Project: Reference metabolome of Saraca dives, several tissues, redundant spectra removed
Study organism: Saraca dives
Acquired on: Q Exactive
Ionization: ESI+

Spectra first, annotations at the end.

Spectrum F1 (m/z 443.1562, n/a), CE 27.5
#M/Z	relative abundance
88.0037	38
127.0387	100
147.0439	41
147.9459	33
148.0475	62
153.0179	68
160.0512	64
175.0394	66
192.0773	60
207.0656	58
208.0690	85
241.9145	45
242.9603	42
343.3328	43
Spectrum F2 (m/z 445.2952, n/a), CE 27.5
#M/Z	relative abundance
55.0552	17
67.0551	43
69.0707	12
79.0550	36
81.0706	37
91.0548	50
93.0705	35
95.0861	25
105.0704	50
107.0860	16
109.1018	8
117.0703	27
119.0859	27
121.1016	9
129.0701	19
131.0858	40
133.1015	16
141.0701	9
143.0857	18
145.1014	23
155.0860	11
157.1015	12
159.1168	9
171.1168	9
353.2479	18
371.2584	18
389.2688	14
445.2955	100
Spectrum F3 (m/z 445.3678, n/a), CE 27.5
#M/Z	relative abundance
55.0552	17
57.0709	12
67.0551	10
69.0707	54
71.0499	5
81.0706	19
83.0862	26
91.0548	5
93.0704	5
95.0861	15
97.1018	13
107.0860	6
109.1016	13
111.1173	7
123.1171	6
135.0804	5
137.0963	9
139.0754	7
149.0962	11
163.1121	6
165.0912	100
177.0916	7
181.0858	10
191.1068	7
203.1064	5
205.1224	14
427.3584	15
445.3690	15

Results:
F1 (443.1562): No annotation.
F2 (445.2952): Composition C27H41O5+; not identified further.
F3 (445.3678): Composition C29H49O3+; not identified further. Likely class: Prenol lipids.
